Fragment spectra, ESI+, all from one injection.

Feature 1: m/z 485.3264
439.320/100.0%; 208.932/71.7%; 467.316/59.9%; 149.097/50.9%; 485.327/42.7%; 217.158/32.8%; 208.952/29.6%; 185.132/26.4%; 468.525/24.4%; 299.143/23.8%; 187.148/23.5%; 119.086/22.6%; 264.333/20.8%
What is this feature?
The ion is C30H45O5+. Class: Prenol lipids. Confidence 0.99. RT = 955 s CE 30.
Peaks:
  119.086 = C9H11+
  149.097 = C10H13O+
  187.148 = C14H19+
  217.158 = C15H21O+
  439.320 = C29H43O3+ (CH2O2 lost)
  467.316 = C30H43O4+ (H2O lost)
  485.327 = precursor

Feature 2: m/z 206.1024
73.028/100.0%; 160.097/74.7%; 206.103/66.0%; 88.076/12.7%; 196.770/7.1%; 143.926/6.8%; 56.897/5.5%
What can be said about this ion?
C8H16NO5+; most likely C8H15NO5 as [M+H]+. No structure assigned. Confidence 0.88. RT = 955 s CE 30.
Peaks:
  73.028 = C3H5O2+
  88.076 = C4H10NO+
  160.097 = C7H14NO3+ (CH2O2 lost)
  206.103 = precursor
Candidates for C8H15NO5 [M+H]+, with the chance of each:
  O=COCCN(CCO)CCOC=O (in silico): 0.12
  not listed: 0.88

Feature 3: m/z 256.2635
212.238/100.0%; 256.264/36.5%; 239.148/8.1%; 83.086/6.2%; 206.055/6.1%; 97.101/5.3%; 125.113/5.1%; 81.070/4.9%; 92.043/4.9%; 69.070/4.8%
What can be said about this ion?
The ion is C16H34NO+. Confidence 0.99. RT = 956 s CE 30.
Peaks:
  69.070 = C5H9+
  81.070 = C6H9+
  83.086 = C6H11+
  97.101 = C7H13+
  212.238 = C14H30N+ (C2H4O lost)
  256.264 = precursor

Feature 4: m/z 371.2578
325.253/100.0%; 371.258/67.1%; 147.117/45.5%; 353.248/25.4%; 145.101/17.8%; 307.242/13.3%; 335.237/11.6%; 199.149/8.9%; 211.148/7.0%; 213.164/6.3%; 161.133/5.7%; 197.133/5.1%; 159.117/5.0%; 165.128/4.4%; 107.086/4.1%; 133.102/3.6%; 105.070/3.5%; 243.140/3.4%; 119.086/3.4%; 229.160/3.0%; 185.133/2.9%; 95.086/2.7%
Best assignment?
The ion is C24H35O3+. Class: Steroids and steroid derivatives. Possibly formed in the source. Confidence 1.00. RT = 957 s CE 30.
Peaks:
  107.086 = C8H11+
  145.101 = C11H13+
  147.117 = C11H15+
  159.117 = C12H15+
  161.133 = C12H17+
  165.128 = C11H17O+
  197.133 = C15H17+
  199.149 = C15H19+
  211.148 = C16H19+
  213.164 = C16H21+
  307.242 = C23H31+ (CH2O2 + H2O lost)
  325.253 = C23H33O+ (CH2O2 lost)
  335.237 = C24H31O+ (2 H2O lost)
  353.248 = C24H33O2+ (H2O lost)
  371.258 = precursor

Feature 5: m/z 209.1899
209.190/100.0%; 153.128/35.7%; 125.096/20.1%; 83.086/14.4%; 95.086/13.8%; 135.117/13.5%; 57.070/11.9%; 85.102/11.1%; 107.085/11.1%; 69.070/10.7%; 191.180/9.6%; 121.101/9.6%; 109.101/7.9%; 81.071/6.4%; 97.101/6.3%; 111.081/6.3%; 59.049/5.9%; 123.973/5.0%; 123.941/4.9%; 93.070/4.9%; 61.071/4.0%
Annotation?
The ion is C14H25O+. Confidence 1.00. RT = 957 s CE 30.
Peaks:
  57.070 = C4H9+
  59.049 = C3H7O+
  69.070 = C5H9+
  81.071 = C6H9+
  83.086 = C6H11+
  85.102 = C6H13+
  93.070 = C7H9+
  95.086 = C7H11+
  97.101 = C7H13+
  107.085 = C8H11+
  109.101 = C8H13+
  111.081 = C7H11O+ (C7H14 lost)
  121.101 = C9H13+ (C5H12O lost)
  125.096 = C8H13O+ (C6H12 lost)
  135.117 = C10H15+ (C4H10O lost)
  153.128 = C10H17O+ (C4H8 lost)
  191.180 = C14H23+ (H2O lost)
  209.190 = precursor

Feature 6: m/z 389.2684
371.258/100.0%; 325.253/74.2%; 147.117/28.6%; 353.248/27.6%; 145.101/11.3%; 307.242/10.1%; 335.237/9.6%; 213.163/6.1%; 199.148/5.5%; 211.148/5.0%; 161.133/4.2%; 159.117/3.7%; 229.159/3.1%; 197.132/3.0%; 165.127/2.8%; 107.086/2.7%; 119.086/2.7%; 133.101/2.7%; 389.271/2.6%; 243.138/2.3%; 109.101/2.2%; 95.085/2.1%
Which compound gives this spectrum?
The ion is C24H37O4+. Class: Steroids and steroid derivatives. Confidence 1.00. RT = 958 s CE 30.
Peaks:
  145.101 = C11H13+
  147.117 = C11H15+
  161.133 = C12H17+
  199.148 = C15H19+
  211.148 = C16H19+
  213.163 = C16H21+
  307.242 = C23H31+ (CH6O4 lost)
  325.253 = C23H33O+ (CH2O2 + H2O lost)
  335.237 = C24H31O+ (3 H2O lost)
  353.248 = C24H33O2+ (2 H2O lost)
  371.258 = C24H35O3+ (H2O lost)
  389.271 = precursor

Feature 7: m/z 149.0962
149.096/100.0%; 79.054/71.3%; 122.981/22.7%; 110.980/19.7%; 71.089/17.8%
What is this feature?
The ion is C10H13O+. Confidence 0.97. RT = 959 s CE 30.
Peaks:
  79.054 = C6H7+ (C4H6O lost)
  149.096 = precursor
Candidates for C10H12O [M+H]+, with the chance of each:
  2-Isopropylbenzaldehyde, CC(C)c1ccccc1C=O: 0.14
  deca-2,5,7,9-tetraen-4-one, C=CC=CC=CC(=O)C=CC: 0.05
  not listed: 0.81

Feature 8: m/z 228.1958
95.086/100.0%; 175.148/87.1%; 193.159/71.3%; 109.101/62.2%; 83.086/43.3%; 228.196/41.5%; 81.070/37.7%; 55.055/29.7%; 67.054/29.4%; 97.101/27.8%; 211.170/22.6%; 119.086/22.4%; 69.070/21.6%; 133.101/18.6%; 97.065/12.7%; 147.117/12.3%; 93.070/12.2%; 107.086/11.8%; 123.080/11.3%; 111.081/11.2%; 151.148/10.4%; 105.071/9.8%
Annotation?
The ion is C13H26NO2+. Class: Fatty Acyls. Confidence 1.00. RT = 959 s CE 30.
Peaks:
  55.055 = C4H7+
  67.054 = C5H7+
  69.070 = C5H9+
  81.070 = C6H9+
  83.086 = C6H11+
  93.070 = C7H9+
  95.086 = C7H11+
  97.065 = C6H9O+
  97.101 = C7H13+
  105.071 = C8H9+
  107.086 = C8H11+
  109.101 = C8H13+
  111.081 = C7H11O+
  119.086 = C9H11+
  123.080 = C8H11O+
  133.101 = C10H13+ (C3H13NO2 lost)
  147.117 = C11H15+ (C2H11NO2 lost)
  151.148 = C11H19+ (C2H7NO2 lost)
  175.148 = C13H19+ (2 H2O + NH3 lost)
  193.159 = C13H21O+ (H2O + NH3 lost)
  211.170 = C13H23O2+ (NH3 lost)
  228.196 = precursor

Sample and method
Acquired on: Thermo Q Exactive Orbitrap
Study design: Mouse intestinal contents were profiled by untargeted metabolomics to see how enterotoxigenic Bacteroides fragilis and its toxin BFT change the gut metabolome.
Run type: pooled QC
Sample: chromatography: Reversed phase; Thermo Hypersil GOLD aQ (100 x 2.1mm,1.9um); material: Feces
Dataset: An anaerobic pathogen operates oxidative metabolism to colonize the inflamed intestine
